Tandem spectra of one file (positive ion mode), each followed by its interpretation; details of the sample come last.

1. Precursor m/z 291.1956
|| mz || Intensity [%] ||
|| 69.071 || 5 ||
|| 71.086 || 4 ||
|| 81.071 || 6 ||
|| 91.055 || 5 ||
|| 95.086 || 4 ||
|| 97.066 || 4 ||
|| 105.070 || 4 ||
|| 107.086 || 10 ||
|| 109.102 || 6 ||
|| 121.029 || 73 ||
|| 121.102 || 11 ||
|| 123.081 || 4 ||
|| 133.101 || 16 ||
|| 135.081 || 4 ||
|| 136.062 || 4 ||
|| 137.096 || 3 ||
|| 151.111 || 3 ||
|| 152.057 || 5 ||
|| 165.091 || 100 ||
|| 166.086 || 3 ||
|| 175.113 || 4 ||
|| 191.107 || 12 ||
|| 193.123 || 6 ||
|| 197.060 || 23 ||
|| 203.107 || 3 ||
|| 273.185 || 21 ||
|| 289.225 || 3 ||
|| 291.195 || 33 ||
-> The ion is C18H27O3+. Elutes at 971 s.
Peak formulas, by exact mass: 69.071 = C5H9+; 81.071 = C6H9+; 91.055 = C7H7+; 95.086 = C7H11+ (C11H16O3 lost); 97.066 = C6H9O+ (C12H18O2 lost); 107.086 = C8H11+ (C10H16O3 lost); 109.102 = C8H13+ (C10H14O3 lost); 121.029 = C7H5O2+ (C11H22O lost); 121.102 = C9H13+ (C9H14O3 lost); 123.081 = C8H11O+ (C10H16O2 lost); 133.101 = C10H13+ (C8H14O3 lost); 165.091 = C10H13O2+ (C8H14O lost); 175.113 = C12H15O+ (C6H12O2 lost); 191.107 = C12H15O2+ (C6H12O lost); 193.123 = C12H17O2+ (C6H10O lost); 273.185 = C18H25O2+ (H2O lost); 291.195 = precursor

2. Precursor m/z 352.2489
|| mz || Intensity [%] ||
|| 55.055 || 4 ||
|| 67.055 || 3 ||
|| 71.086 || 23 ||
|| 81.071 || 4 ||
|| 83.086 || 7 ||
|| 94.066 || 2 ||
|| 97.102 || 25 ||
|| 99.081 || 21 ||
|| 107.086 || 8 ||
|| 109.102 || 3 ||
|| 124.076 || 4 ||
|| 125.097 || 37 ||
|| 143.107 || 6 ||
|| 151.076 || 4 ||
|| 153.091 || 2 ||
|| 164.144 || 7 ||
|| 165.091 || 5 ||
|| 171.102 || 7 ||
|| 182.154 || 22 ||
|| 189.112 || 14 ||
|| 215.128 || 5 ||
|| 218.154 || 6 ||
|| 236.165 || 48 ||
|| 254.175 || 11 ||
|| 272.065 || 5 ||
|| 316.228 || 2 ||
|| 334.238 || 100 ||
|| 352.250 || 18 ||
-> The ion is C20H34NO4+. Elutes at 965 s.
Peak formulas, by exact mass: 55.055 = C4H7+; 71.086 = C5H11+; 81.071 = C6H9+; 83.086 = C6H11+; 97.102 = C7H13+; 99.081 = C6H11O+; 107.086 = C8H11+; 125.097 = C8H13O+; 143.107 = C8H15O2+; 164.144 = C11H18N+ (C9H16O4 lost); 165.091 = C10H13O2+ (C10H21NO2 lost); 171.102 = C9H15O3+ (C11H19NO lost); 182.154 = C11H20NO+ (C9H14O3 lost); 189.112 = C9H17O4+ (C11H17N lost); 215.128 = C11H19O4+ (C9H15N lost); 218.154 = C14H20NO+ (C6H14O3 lost); 236.165 = C14H22NO2+ (C6H12O2 lost); 254.175 = C14H24NO3+ (C6H10O lost); 334.238 = C20H32NO3+ (H2O lost); 352.250 = precursor

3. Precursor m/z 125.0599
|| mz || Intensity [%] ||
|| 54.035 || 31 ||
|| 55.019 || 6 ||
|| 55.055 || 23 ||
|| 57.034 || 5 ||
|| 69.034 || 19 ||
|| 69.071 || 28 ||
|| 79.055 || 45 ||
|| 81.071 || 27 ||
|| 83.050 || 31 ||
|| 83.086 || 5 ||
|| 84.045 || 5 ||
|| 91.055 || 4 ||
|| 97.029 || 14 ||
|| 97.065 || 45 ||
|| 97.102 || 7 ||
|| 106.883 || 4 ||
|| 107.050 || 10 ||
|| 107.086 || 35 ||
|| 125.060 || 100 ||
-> The ion is C7H9O2+. Elutes at 979 s.
Peak formulas, by exact mass: 55.019 = C3H3O+ (C4H6O lost); 55.055 = C4H7+ (C3H2O2 lost); 57.034 = C3H5O+ (C4H4O lost); 69.034 = C4H5O+ (C3H4O lost); 69.071 = C5H9+ (C2O2 lost); 79.055 = C6H7+ (CH2O2 lost); 81.071 = C6H9+ (CO2 lost); 83.050 = C5H7O+ (C2H2O lost); 97.029 = C5H5O2+ (C2H4 lost); 97.065 = C6H9O+ (CO lost); 107.050 = C7H7O+ (H2O lost); 125.060 = precursor

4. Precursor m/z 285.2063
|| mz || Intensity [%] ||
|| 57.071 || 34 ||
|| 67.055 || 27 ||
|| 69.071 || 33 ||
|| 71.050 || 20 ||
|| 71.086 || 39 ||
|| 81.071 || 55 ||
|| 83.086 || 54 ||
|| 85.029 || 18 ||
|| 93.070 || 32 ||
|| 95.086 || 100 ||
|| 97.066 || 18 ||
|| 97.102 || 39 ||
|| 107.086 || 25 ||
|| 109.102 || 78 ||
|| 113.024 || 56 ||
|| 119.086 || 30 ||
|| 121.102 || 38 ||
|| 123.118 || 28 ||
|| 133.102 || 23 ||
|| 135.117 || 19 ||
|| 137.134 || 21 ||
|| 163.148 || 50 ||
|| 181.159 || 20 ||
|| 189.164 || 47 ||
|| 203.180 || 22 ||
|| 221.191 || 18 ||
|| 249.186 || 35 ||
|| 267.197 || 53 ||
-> Level 3: related to the [M+H]+ ion of Nephromopsic acid, CCCCCCCCCCCCCC1OC(=O)C(C)C1C(=O)O, with -C3H6 (-42.0470 Da). Ion C16H29O4+, neutral C16H28O4. Treat the relationship as a lead only. Elutes at 974 s.
Peak formulas, by exact mass: 57.071 = C4H9+; 67.055 = C5H7+; 69.071 = C5H9+; 71.086 = C5H11+; 81.071 = C6H9+; 83.086 = C6H11+; 93.070 = C7H9+ (C9H20O4 lost); 95.086 = C7H11+ (C9H18O4 lost); 97.066 = C6H9O+ (C10H20O3 lost); 97.102 = C7H13+ (C9H16O4 lost); 107.086 = C8H11+ (C8H18O4 lost); 109.102 = C8H13+ (C8H16O4 lost); 113.024 = C5H5O3+ (C11H24O lost); 119.086 = C9H11+ (C7H18O4 lost); 121.102 = C9H13+ (C7H16O4 lost); 123.118 = C9H15+ (C7H14O4 lost); 133.102 = C10H13+ (C6H16O4 lost); 135.117 = C10H15+ (C6H14O4 lost); 137.134 = C10H17+ (C6H12O4 lost); 189.164 = C14H21+ (C2H8O4 lost); 203.180 = C15H23+ (CH6O4 lost); 221.191 = C15H25O+ (CH2O2 + H2O lost); 249.186 = C16H25O2+ (2 H2O lost); 267.197 = C16H27O3+ (H2O lost)

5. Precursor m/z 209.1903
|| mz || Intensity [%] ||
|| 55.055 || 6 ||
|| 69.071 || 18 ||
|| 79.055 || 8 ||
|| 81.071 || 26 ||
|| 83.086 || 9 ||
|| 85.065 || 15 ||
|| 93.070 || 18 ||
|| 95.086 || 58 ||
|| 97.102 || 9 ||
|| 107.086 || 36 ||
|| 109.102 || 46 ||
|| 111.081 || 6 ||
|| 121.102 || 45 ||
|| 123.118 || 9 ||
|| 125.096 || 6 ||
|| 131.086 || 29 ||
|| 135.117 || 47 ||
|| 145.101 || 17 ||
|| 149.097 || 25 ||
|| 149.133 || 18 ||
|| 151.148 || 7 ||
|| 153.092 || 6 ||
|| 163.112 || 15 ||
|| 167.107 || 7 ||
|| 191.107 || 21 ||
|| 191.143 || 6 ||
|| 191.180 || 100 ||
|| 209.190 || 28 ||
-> The ion is C14H25O+. Elutes at 992 s.
Peak formulas, by exact mass: 55.055 = C4H7+ (C10H18O lost); 69.071 = C5H9+ (C9H16O lost); 79.055 = C6H7+ (C8H18O lost); 81.071 = C6H9+ (C8H16O lost); 83.086 = C6H11+ (C8H14O lost); 85.065 = C5H9O+ (C9H16 lost); 93.070 = C7H9+ (C7H16O lost); 95.086 = C7H11+ (C7H14O lost); 97.102 = C7H13+ (C7H12O lost); 107.086 = C8H11+ (C6H14O lost); 109.102 = C8H13+ (C6H12O lost); 111.081 = C7H11O+ (C7H14 lost); 121.102 = C9H13+ (C5H12O lost); 123.118 = C9H15+ (C5H10O lost); 125.096 = C8H13O+ (C6H12 lost); 135.117 = C10H15+ (C4H10O lost); 149.133 = C11H17+ (C3H8O lost); 151.148 = C11H19+ (C3H6O lost); 191.180 = C14H23+ (H2O lost); 209.190 = precursor

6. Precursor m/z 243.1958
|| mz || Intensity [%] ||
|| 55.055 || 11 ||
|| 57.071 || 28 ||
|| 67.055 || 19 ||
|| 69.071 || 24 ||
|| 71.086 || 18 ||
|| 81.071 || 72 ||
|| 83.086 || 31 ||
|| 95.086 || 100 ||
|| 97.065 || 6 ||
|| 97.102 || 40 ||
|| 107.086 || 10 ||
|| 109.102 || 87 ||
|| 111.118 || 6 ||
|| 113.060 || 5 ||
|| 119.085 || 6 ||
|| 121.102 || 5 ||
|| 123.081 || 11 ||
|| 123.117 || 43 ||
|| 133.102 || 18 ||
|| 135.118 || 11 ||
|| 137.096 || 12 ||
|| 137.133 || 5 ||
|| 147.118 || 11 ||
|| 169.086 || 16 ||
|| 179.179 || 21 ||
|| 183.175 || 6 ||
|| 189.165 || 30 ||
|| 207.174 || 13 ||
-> Level 3: related to the [M+H]+ ion of Nephrosteranic acid, CCCCCCCCCCCC1OC(=O)C(C)C1C(=O)O, with -C3H4O (-56.0262 Da). Likely C14H26O3, observed as [M+H]+. The link is tentative. Elutes at 980 s.
Peak formulas, by exact mass: 55.055 = C4H7+ (C10H20O3 lost); 57.071 = C4H9+ (C10H18O3 lost); 67.055 = C5H7+ (C9H20O3 lost); 69.071 = C5H9+ (C9H18O3 lost); 71.086 = C5H11+ (C9H16O3 lost); 81.071 = C6H9+ (C8H18O3 lost); 83.086 = C6H11+ (C8H16O3 lost); 95.086 = C7H11+ (C7H16O3 lost); 97.065 = C6H9O+ (C8H18O2 lost); 97.102 = C7H13+ (C7H14O3 lost); 107.086 = C8H11+ (C6H16O3 lost); 109.102 = C8H13+ (C6H14O3 lost); 113.060 = C6H9O2+ (C8H18O lost); 119.085 = C9H11+ (C5H16O3 lost); 121.102 = C9H13+ (C5H14O3 lost); 123.081 = C8H11O+ (C6H16O2 lost); 123.117 = C9H15+ (C5H12O3 lost); 133.102 = C10H13+ (C4H14O3 lost); 137.133 = C10H17+ (C4H10O3 lost); 147.118 = C11H15+ (C3H12O3 lost); 179.179 = C13H23+ (CH2O2 + H2O lost); 189.165 = C14H21+ (3 H2O lost); 207.174 = C14H23O+ (2 H2O lost)

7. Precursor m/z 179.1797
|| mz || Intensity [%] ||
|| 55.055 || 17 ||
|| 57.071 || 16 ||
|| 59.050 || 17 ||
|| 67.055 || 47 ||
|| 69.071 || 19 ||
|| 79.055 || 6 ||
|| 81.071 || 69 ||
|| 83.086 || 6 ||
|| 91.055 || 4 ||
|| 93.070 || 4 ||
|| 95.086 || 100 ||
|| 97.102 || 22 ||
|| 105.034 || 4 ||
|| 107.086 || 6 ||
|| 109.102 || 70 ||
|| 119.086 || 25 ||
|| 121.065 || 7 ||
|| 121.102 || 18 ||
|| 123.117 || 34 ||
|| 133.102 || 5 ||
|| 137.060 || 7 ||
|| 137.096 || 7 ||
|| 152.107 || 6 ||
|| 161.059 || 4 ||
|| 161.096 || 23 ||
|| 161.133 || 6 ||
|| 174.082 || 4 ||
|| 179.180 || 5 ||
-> The ion is C13H23+. Elutes at 975 s.
Peak formulas, by exact mass: 55.055 = C4H7+ (C9H16 lost); 57.071 = C4H9+ (C9H14 lost); 67.055 = C5H7+ (C8H16 lost); 69.071 = C5H9+ (C8H14 lost); 79.055 = C6H7+ (C7H16 lost); 81.071 = C6H9+ (C7H14 lost); 83.086 = C6H11+ (C7H12 lost); 93.070 = C7H9+ (C6H14 lost); 95.086 = C7H11+ (C6H12 lost); 97.102 = C7H13+ (C6H10 lost); 107.086 = C8H11+ (C5H12 lost); 109.102 = C8H13+ (C5H10 lost); 121.102 = C9H13+ (C4H10 lost); 123.117 = C9H15+ (C4H8 lost); 179.180 = precursor

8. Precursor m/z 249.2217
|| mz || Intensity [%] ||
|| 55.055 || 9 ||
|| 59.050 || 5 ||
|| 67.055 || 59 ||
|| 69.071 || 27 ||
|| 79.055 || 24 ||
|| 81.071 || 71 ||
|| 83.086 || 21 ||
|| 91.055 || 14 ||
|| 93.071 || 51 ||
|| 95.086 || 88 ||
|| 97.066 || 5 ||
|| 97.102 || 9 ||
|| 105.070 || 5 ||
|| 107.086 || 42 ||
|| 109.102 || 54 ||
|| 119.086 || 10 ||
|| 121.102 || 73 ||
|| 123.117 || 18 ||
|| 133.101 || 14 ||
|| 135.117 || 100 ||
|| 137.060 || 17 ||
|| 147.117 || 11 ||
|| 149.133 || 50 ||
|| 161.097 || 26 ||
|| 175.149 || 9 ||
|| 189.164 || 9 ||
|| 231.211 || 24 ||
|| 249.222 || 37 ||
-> The ion is C17H29O+. Elutes at 965 s.
Peak formulas, by exact mass: 55.055 = C4H7+ (C13H22O lost); 59.050 = C3H7O+ (C14H22 lost); 67.055 = C5H7+ (C12H22O lost); 69.071 = C5H9+ (C12H20O lost); 79.055 = C6H7+ (C11H22O lost); 81.071 = C6H9+ (C11H20O lost); 83.086 = C6H11+ (C11H18O lost); 91.055 = C7H7+ (C10H22O lost); 93.071 = C7H9+ (C10H20O lost); 95.086 = C7H11+ (C10H18O lost); 97.066 = C6H9O+ (C11H20 lost); 97.102 = C7H13+ (C10H16O lost); 105.070 = C8H9+ (C9H20O lost); 107.086 = C8H11+ (C9H18O lost); 109.102 = C8H13+ (C9H16O lost); 119.086 = C9H11+ (C8H18O lost); 121.102 = C9H13+ (C8H16O lost); 123.117 = C9H15+ (C8H14O lost); 133.101 = C10H13+ (C7H16O lost); 135.117 = C10H15+ (C7H14O lost); 147.117 = C11H15+ (C6H14O lost); 149.133 = C11H17+ (C6H12O lost); 175.149 = C13H19+ (C4H10O lost); 189.164 = C14H21+ (C3H8O lost); 231.211 = C17H27+ (H2O lost); 249.222 = precursor

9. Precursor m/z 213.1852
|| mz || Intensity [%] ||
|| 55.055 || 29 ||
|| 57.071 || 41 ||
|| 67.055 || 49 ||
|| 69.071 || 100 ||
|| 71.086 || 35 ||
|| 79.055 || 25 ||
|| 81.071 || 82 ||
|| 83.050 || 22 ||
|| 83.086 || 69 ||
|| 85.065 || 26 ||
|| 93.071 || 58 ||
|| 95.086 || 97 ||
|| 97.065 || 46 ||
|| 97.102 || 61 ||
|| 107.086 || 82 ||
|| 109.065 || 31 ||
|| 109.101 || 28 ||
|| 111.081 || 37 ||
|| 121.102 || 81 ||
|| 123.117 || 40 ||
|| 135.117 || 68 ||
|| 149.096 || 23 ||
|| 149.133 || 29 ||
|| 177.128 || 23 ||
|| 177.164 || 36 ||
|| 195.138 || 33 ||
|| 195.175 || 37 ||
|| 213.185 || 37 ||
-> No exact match. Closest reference: 16-hydroxypalmitic acid, O=C(O)CCCCCCCCCCCCCCCO ([M+H-H2O]+ 255.2319), shifted by -42.0470 (-C3H6). Ion formula C13H25O2+. The scaffold is a hypothesis. Elutes at 974 s.
Peak formulas, by exact mass: 55.055 = C4H7+ (C9H18O2 lost); 57.071 = C4H9+ (C9H16O2 lost); 67.055 = C5H7+ (C8H18O2 lost); 69.071 = C5H9+ (C8H16O2 lost); 71.086 = C5H11+ (C8H14O2 lost); 79.055 = C6H7+ (C7H18O2 lost); 81.071 = C6H9+ (C7H16O2 lost); 83.050 = C5H7O+ (C8H18O lost); 83.086 = C6H11+ (C7H14O2 lost); 85.065 = C5H9O+ (C8H16O lost); 93.071 = C7H9+ (C6H16O2 lost); 95.086 = C7H11+ (C6H14O2 lost); 97.065 = C6H9O+ (C7H16O lost); 97.102 = C7H13+ (C6H12O2 lost); 107.086 = C8H11+ (C5H14O2 lost); 109.101 = C8H13+ (C5H12O2 lost); 111.081 = C7H11O+ (C6H14O lost); 123.117 = C9H15+ (C4H10O2 lost); 135.117 = C10H15+ (C3H10O2 lost); 149.133 = C11H17+ (C2H8O2 lost); 177.164 = C13H21+ (2 H2O lost); 195.175 = C13H23O+ (H2O lost); 213.185 = precursor

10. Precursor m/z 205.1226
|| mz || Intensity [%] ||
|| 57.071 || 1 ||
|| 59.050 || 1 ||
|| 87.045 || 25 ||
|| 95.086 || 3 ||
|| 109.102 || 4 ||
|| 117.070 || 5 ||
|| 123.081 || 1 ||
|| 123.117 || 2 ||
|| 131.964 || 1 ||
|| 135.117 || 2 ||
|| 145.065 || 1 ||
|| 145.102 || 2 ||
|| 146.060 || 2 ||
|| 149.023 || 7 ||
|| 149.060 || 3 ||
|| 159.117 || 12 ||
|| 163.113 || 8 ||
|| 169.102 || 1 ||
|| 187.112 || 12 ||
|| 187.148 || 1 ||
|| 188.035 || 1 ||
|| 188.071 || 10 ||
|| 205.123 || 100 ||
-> The ion is C13H17O2+. Elutes at 976 s.
Peak formulas, by exact mass: 57.071 = C4H9+ (C9H8O2 lost); 59.050 = C3H7O+ (C10H10O lost); 87.045 = C4H7O2+ (C9H10 lost); 95.086 = C7H11+ (C6H6O2 lost); 109.102 = C8H13+ (C5H4O2 lost); 117.070 = C9H9+ (C4H8O2 lost); 123.081 = C8H11O+ (C5H6O lost); 123.117 = C9H15+ (C4H2O2 lost); 135.117 = C10H15+ (C3H2O2 lost); 145.065 = C10H9O+ (C3H8O lost); 145.102 = C11H13+ (C2H4O2 lost); 149.060 = C9H9O2+ (C4H8 lost); 159.117 = C12H15+ (CH2O2 lost); 163.113 = C11H15O+ (C2H2O lost); 169.102 = C13H13+ (2 H2O lost); 187.112 = C13H15O+ (H2O lost); 205.123 = precursor

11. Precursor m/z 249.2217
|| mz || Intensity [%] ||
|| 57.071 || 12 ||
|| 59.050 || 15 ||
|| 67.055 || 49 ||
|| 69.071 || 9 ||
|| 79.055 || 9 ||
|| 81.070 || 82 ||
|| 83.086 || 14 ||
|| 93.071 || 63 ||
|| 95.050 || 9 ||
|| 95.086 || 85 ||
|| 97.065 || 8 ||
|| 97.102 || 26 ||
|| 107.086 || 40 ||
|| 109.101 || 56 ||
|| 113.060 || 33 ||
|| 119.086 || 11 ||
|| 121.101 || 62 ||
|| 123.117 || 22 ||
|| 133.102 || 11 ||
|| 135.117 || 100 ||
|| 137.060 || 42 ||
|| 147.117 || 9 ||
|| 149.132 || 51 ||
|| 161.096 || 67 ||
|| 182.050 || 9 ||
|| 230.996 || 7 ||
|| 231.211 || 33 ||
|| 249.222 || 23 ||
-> The ion is C17H29O+. Elutes at 985 s.
Peak formulas, by exact mass: 57.071 = C4H9+ (C13H20O lost); 59.050 = C3H7O+ (C14H22 lost); 67.055 = C5H7+ (C12H22O lost); 69.071 = C5H9+ (C12H20O lost); 79.055 = C6H7+ (C11H22O lost); 81.070 = C6H9+ (C11H20O lost); 83.086 = C6H11+ (C11H18O lost); 93.071 = C7H9+ (C10H20O lost); 95.050 = C6H7O+ (C11H22 lost); 95.086 = C7H11+ (C10H18O lost); 97.065 = C6H9O+ (C11H20 lost); 97.102 = C7H13+ (C10H16O lost); 107.086 = C8H11+ (C9H18O lost); 109.101 = C8H13+ (C9H16O lost); 119.086 = C9H11+ (C8H18O lost); 121.101 = C9H13+ (C8H16O lost); 123.117 = C9H15+ (C8H14O lost); 133.102 = C10H13+ (C7H16O lost); 135.117 = C10H15+ (C7H14O lost); 147.117 = C11H15+ (C6H14O lost); 149.132 = C11H17+ (C6H12O lost); 231.211 = C17H27+ (H2O lost); 249.222 = precursor

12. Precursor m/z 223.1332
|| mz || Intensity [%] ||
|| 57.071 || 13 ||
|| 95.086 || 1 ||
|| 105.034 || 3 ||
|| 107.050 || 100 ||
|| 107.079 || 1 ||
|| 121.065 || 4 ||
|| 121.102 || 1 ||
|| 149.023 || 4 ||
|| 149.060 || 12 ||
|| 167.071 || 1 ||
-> Ion C13H19O3+, likely [M+H]+ of C13H18O3; structure open. Elutes at 975 s.
Peak formulas, by exact mass: 57.071 = C4H9+ (C9H10O3 lost); 107.050 = C7H7O+ (C6H12O2 lost); 121.065 = C8H9O+ (C5H10O2 lost); 149.060 = C9H9O2+ (C4H10O lost)
Chance of each structure for C13H18O3 [M+H]+: 2-methylpropyl 3-(4-hydroxyphenyl)propanoate, CC(C)COC(=O)CCc1ccc(O)cc1, p=19%; something else, p=81%

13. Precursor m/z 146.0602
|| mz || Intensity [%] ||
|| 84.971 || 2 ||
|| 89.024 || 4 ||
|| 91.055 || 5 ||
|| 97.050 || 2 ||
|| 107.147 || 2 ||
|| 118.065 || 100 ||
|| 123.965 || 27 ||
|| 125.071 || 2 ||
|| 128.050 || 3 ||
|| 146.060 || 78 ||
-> The ion is C9H8NO+. Elutes at 982 s.
Peak formulas, by exact mass: 91.055 = C7H7+ (C2HNO lost); 118.065 = C8H8N+ (CO lost); 146.060 = precursor

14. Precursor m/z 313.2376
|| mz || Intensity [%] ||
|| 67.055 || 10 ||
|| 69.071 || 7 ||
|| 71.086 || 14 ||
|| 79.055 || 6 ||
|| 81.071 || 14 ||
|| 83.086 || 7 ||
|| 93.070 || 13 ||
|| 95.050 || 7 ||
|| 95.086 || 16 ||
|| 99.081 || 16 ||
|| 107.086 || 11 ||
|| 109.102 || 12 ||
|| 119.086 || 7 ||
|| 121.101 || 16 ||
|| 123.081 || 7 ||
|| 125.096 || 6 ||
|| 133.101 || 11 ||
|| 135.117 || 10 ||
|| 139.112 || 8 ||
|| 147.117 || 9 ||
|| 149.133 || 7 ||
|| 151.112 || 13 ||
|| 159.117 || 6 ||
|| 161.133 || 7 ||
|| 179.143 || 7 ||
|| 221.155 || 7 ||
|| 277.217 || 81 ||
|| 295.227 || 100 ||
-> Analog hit: FA 18:2;O3 | [M+H-H2O]+ | delta +2.0157 | +H2. That gives C18H33O4+. Likely change: two more hydrogens (a reduced form). The formula is firmer than the structure. Elutes at 977 s.
Peak formulas, by exact mass: 67.055 = C5H7+; 69.071 = C5H9+; 71.086 = C5H11+; 79.055 = C6H7+; 81.071 = C6H9+; 83.086 = C6H11+; 93.070 = C7H9+; 95.050 = C6H7O+; 95.086 = C7H11+; 99.081 = C6H11O+; 107.086 = C8H11+; 109.102 = C8H13+; 119.086 = C9H11+ (C9H22O4 lost); 121.101 = C9H13+ (C9H20O4 lost); 123.081 = C8H11O+ (C10H22O3 lost); 125.096 = C8H13O+ (C10H20O3 lost); 133.101 = C10H13+ (C8H20O4 lost); 135.117 = C10H15+ (C8H18O4 lost); 139.112 = C9H15O+ (C9H18O3 lost); 147.117 = C11H15+ (C7H18O4 lost); 149.133 = C11H17+ (C7H16O4 lost); 151.112 = C10H15O+ (C8H18O3 lost); 159.117 = C12H15+ (C6H18O4 lost); 161.133 = C12H17+ (C6H16O4 lost); 179.143 = C12H19O+ (C6H14O3 lost); 277.217 = C18H29O2+ (2 H2O lost); 295.227 = C18H31O3+ (H2O lost)

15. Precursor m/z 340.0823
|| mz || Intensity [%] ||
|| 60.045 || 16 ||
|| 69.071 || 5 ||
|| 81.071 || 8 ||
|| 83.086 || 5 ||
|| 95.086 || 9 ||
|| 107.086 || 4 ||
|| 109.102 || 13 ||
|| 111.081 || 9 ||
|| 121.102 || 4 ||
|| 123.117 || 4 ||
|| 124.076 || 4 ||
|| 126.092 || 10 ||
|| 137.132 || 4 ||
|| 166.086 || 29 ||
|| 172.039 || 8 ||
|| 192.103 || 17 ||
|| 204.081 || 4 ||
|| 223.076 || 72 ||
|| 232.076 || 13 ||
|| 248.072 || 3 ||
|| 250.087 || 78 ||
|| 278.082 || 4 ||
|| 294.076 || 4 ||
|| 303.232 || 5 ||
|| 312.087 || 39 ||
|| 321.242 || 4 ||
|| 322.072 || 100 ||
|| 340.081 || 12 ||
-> Ion C18H14NO6+, likely [M+H]+ of C18H13NO6; structure open. Elutes at 977 s.
Peak formulas, by exact mass: 60.045 = C2H6NO+; 223.076 = C15H11O2+ (C3H3NO4 lost); 232.076 = C16H10NO+ (C2H4O5 lost); 250.087 = C16H12NO2+ (C2H2O4 lost); 294.076 = C17H12NO4+ (CH2O2 lost); 312.087 = C17H14NO5+ (CO lost); 322.072 = C18H12NO5+ (H2O lost); 340.081 = precursor

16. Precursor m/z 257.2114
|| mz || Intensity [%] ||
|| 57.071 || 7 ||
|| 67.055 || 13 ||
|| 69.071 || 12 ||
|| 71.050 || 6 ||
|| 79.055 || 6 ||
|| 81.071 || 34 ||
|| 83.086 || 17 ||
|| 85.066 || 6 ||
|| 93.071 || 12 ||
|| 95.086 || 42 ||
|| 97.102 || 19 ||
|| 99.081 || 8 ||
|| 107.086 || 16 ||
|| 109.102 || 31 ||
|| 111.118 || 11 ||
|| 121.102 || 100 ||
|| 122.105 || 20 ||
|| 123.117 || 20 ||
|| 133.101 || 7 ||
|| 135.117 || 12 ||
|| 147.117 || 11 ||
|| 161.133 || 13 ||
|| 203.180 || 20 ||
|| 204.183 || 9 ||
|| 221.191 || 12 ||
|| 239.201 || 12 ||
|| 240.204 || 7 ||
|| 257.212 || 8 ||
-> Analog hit: FA 16:1 | [M+H]+ | delta +1.9793 | +O -CH2. So [M+H]+ of C15H28O3. Treat the relationship as a lead only. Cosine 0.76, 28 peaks. Elutes at 976 s.
Peak formulas, by exact mass: 57.071 = C4H9+; 67.055 = C5H7+ (C10H22O3 lost); 69.071 = C5H9+ (C10H20O3 lost); 71.050 = C4H7O+ (C11H22O2 lost); 79.055 = C6H7+ (C9H22O3 lost); 81.071 = C6H9+ (C9H20O3 lost); 83.086 = C6H11+ (C9H18O3 lost); 85.066 = C5H9O+ (C10H20O2 lost); 93.071 = C7H9+ (C8H20O3 lost); 95.086 = C7H11+ (C8H18O3 lost); 97.102 = C7H13+ (C8H16O3 lost); 99.081 = C6H11O+ (C9H18O2 lost); 107.086 = C8H11+ (C7H18O3 lost); 109.102 = C8H13+ (C7H16O3 lost); 111.118 = C8H15+ (C7H14O3 lost); 121.102 = C9H13+ (C6H16O3 lost); 123.117 = C9H15+ (C6H14O3 lost); 135.117 = C10H15+ (C5H14O3 lost); 221.191 = C15H25O+ (2 H2O lost); 239.201 = C15H27O2+ (H2O lost); 257.212 = precursor

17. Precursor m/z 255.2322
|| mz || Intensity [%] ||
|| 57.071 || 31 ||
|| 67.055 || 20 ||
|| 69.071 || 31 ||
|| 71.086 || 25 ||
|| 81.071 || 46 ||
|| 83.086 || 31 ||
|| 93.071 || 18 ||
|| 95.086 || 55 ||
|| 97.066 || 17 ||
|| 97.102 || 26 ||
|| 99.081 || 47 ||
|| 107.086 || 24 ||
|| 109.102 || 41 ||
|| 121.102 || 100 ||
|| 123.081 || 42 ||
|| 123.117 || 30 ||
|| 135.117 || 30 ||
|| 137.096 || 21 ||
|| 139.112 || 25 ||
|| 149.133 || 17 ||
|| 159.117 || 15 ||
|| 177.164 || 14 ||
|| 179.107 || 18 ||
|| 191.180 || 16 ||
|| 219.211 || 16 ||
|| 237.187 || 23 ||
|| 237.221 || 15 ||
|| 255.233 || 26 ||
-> The ion is C16H31O2+. Elutes at 964 s.
Peak formulas, by exact mass: 57.071 = C4H9+ (C12H22O2 lost); 67.055 = C5H7+ (C11H24O2 lost); 69.071 = C5H9+ (C11H22O2 lost); 71.086 = C5H11+ (C11H20O2 lost); 81.071 = C6H9+ (C10H22O2 lost); 83.086 = C6H11+ (C10H20O2 lost); 93.071 = C7H9+ (C9H22O2 lost); 95.086 = C7H11+ (C9H20O2 lost); 97.066 = C6H9O+ (C10H22O lost); 97.102 = C7H13+ (C9H18O2 lost); 99.081 = C6H11O+ (C10H20O lost); 107.086 = C8H11+ (C8H20O2 lost); 109.102 = C8H13+ (C8H18O2 lost); 121.102 = C9H13+ (C7H18O2 lost); 123.081 = C8H11O+ (C8H20O lost); 123.117 = C9H15+ (C7H16O2 lost); 135.117 = C10H15+ (C6H16O2 lost); 137.096 = C9H13O+ (C7H18O lost); 139.112 = C9H15O+ (C7H16O lost); 177.164 = C13H21+ (C3H10O2 lost); 191.180 = C14H23+ (C2H8O2 lost); 219.211 = C16H27+ (2 H2O lost); 237.221 = C16H29O+ (H2O lost); 255.233 = precursor

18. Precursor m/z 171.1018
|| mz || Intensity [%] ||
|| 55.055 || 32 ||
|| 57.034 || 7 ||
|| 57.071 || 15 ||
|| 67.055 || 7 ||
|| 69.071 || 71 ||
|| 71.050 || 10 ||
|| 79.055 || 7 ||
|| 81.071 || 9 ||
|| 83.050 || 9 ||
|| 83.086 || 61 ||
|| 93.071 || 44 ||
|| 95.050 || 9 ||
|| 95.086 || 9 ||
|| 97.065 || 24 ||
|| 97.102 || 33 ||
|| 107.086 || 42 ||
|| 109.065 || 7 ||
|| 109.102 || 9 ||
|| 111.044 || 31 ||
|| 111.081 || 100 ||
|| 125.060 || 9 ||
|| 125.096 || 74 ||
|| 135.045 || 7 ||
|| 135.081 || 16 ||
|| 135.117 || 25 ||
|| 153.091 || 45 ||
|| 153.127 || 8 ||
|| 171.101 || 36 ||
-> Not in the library, but it fragments like 6-[(2Z)-pent-2-en-1-yl]oxan-2-one (CCC=CCC1CCCC(=O)O1) offset by +1.9793 = +O -CH2. Ion C9H15O3+, neutral C9H14O3. The link is tentative. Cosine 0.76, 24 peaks. Elutes at 979 s.
Peak formulas, by exact mass: 55.055 = C4H7+ (C5H8O3 lost); 57.034 = C3H5O+ (C6H10O2 lost); 67.055 = C5H7+ (C4H8O3 lost); 69.071 = C5H9+ (C4H6O3 lost); 71.050 = C4H7O+ (C5H8O2 lost); 79.055 = C6H7+ (C3H8O3 lost); 81.071 = C6H9+ (C3H6O3 lost); 83.050 = C5H7O+ (C4H8O2 lost); 83.086 = C6H11+ (C3H4O3 lost); 93.071 = C7H9+ (C2H6O3 lost); 95.050 = C6H7O+ (C3H8O2 lost); 95.086 = C7H11+ (C2H4O3 lost); 97.065 = C6H9O+ (C3H6O2 lost); 97.102 = C7H13+ (C2H2O3 lost); 107.086 = C8H11+ (CH2O2 + H2O lost); 109.065 = C7H9O+ (C2H6O2 lost); 109.102 = C8H13+ (CH2O3 lost); 111.044 = C6H7O2+ (C3H8O lost); 111.081 = C7H11O+ (C2H4O2 lost); 125.060 = C7H9O2+ (C2H6O lost); 125.096 = C8H13O+ (CH2O2 lost); 135.081 = C9H11O+ (2 H2O lost); 153.091 = C9H13O2+ (H2O lost); 171.101 = precursor

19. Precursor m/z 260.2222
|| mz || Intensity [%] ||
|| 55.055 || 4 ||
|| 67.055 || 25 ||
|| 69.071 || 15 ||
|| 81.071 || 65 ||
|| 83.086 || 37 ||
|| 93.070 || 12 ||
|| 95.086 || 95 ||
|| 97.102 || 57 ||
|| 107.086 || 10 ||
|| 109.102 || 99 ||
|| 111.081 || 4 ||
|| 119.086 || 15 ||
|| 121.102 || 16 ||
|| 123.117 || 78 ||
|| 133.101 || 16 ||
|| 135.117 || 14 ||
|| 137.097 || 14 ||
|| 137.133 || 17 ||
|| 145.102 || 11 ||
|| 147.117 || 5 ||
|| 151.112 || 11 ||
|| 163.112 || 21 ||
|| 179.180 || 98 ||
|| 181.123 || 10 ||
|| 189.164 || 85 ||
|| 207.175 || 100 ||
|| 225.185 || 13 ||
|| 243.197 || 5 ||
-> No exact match. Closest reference: Nephrosteranic acid, CCCCCCCCCCCC1OC(=O)C(C)C1C(=O)O ([M+NH4]+ 316.2482), shifted by -56.0262 (-C3H4O). Formula C14H26O3, [M+NH4]+. Treat the relationship as a lead only. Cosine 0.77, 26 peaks. Elutes at 972 s.
Peak formulas, by exact mass: 55.055 = C4H7+; 67.055 = C5H7+ (C9H23NO3 lost); 69.071 = C5H9+ (C9H21NO3 lost); 81.071 = C6H9+ (C8H21NO3 lost); 83.086 = C6H11+ (C8H19NO3 lost); 93.070 = C7H9+ (C7H21NO3 lost); 95.086 = C7H11+ (C7H19NO3 lost); 97.102 = C7H13+ (C7H17NO3 lost); 107.086 = C8H11+ (C6H19NO3 lost); 109.102 = C8H13+ (C6H17NO3 lost); 119.086 = C9H11+ (C5H19NO3 lost); 121.102 = C9H13+ (C5H17NO3 lost); 123.117 = C9H15+ (C5H15NO3 lost); 133.101 = C10H13+ (C4H17NO3 lost); 135.117 = C10H15+ (C4H15NO3 lost); 137.097 = C9H13O+ (C5H17NO2 lost); 137.133 = C10H17+ (C4H13NO3 lost); 147.117 = C11H15+ (C3H15NO3 lost); 179.180 = C13H23+ (CH7NO3 lost); 189.164 = C14H21+ (H9NO3 lost); 207.175 = C14H23O+ (2 H2O + NH3 lost); 225.185 = C14H25O2+ (H2O + NH3 lost); 243.197 = C14H27O3+ (NH3 lost)

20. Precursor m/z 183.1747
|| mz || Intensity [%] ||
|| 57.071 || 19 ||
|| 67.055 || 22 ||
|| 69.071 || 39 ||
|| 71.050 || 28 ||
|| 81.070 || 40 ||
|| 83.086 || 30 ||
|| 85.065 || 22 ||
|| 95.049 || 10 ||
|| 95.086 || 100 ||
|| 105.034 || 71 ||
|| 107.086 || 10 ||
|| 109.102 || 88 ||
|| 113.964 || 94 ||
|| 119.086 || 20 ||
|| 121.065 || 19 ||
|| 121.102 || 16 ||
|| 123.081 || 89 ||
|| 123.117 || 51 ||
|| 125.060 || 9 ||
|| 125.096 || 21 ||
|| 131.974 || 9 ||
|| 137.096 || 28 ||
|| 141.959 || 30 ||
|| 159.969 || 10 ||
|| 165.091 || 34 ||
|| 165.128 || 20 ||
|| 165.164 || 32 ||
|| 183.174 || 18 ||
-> Ion C12H23O+, likely [M+H]+ of C12H22O; structure open. Elutes at 962 s.
Peak formulas, by exact mass: 57.071 = C4H9+ (C8H14O lost); 67.055 = C5H7+ (C7H16O lost); 69.071 = C5H9+ (C7H14O lost); 71.050 = C4H7O+ (C8H16 lost); 81.070 = C6H9+ (C6H14O lost); 83.086 = C6H11+ (C6H12O lost); 85.065 = C5H9O+ (C7H14 lost); 95.086 = C7H11+ (C5H12O lost); 109.102 = C8H13+ (C4H10O lost); 121.102 = C9H13+ (C3H10O lost); 123.117 = C9H15+ (C3H8O lost); 125.096 = C8H13O+ (C4H10 lost); 165.164 = C12H21+ (H2O lost); 183.174 = precursor

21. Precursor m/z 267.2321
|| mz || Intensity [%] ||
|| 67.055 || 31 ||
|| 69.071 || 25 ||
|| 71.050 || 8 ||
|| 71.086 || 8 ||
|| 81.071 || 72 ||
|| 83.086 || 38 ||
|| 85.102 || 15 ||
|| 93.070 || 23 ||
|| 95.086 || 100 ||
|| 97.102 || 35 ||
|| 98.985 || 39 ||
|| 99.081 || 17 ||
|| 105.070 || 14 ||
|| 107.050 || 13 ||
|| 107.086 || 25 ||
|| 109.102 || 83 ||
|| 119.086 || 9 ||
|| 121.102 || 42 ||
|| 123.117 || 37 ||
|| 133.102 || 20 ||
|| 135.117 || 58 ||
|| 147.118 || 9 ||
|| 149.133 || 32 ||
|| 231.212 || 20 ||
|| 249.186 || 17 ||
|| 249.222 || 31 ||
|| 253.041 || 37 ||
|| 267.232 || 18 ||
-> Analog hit: FA 18:1 | [M+H]+ | delta -16.0313 | -CH4. Likely C17H30O2, observed as [M+H]+. The formula is firmer than the structure. Elutes at 982 s.
Peak formulas, by exact mass: 67.055 = C5H7+; 69.071 = C5H9+ (C12H22O2 lost); 71.050 = C4H7O+ (C13H24O lost); 71.086 = C5H11+ (C12H20O2 lost); 81.071 = C6H9+ (C11H22O2 lost); 83.086 = C6H11+ (C11H20O2 lost); 85.102 = C6H13+ (C11H18O2 lost); 93.070 = C7H9+ (C10H22O2 lost); 95.086 = C7H11+ (C10H20O2 lost); 97.102 = C7H13+ (C10H18O2 lost); 99.081 = C6H11O+ (C11H20O lost); 105.070 = C8H9+ (C9H22O2 lost); 107.086 = C8H11+ (C9H20O2 lost); 109.102 = C8H13+ (C9H18O2 lost); 119.086 = C9H11+ (C8H20O2 lost); 121.102 = C9H13+ (C8H18O2 lost); 123.117 = C9H15+ (C8H16O2 lost); 133.102 = C10H13+ (C7H18O2 lost); 135.117 = C10H15+ (C7H16O2 lost); 149.133 = C11H17+ (C6H14O2 lost); 231.212 = C17H27+ (2 H2O lost); 249.222 = C17H29O+ (H2O lost); 267.232 = precursor

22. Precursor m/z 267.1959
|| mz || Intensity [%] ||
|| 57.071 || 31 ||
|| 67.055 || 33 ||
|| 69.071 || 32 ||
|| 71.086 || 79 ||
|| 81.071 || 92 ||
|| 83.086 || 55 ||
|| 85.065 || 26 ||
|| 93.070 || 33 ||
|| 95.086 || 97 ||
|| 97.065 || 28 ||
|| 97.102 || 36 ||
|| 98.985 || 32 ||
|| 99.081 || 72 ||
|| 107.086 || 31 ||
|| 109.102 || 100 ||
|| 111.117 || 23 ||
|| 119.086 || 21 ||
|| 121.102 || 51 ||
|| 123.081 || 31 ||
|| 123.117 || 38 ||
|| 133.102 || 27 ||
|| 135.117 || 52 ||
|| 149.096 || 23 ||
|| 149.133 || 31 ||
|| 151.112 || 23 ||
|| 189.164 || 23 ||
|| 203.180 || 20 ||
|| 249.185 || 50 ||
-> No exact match. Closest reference: FA 18:3;O ([M+H]+ 295.2268), shifted by -28.0313 (-C2H4). Formula C16H26O3, [M+H]+. The scaffold is a hypothesis. Elutes at 972 s.
Peak formulas, by exact mass: 57.071 = C4H9+; 67.055 = C5H7+; 69.071 = C5H9+ (C11H18O3 lost); 71.086 = C5H11+ (C11H16O3 lost); 81.071 = C6H9+ (C10H18O3 lost); 83.086 = C6H11+ (C10H16O3 lost); 85.065 = C5H9O+ (C11H18O2 lost); 93.070 = C7H9+ (C9H18O3 lost); 95.086 = C7H11+ (C9H16O3 lost); 97.065 = C6H9O+ (C10H18O2 lost); 97.102 = C7H13+ (C9H14O3 lost); 99.081 = C6H11O+ (C10H16O2 lost); 107.086 = C8H11+ (C8H16O3 lost); 109.102 = C8H13+ (C8H14O3 lost); 119.086 = C9H11+ (C7H16O3 lost); 121.102 = C9H13+ (C7H14O3 lost); 123.081 = C8H11O+ (C8H16O2 lost); 123.117 = C9H15+ (C7H12O3 lost); 133.102 = C10H13+ (C6H14O3 lost); 135.117 = C10H15+ (C6H12O3 lost); 149.133 = C11H17+ (C5H10O3 lost); 151.112 = C10H15O+ (C6H12O2 lost); 249.185 = C16H25O2+ (H2O lost)

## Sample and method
Source: Mus musculus
Mass spectrometer: Q-Exactive
Study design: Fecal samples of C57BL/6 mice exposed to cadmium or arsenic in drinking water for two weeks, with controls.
Run details: medium: drinking water; strain: C57BL/6; time: 2 weeks exposure; method: nanoLC Q-Exactive positive DDA; material: feces
Study: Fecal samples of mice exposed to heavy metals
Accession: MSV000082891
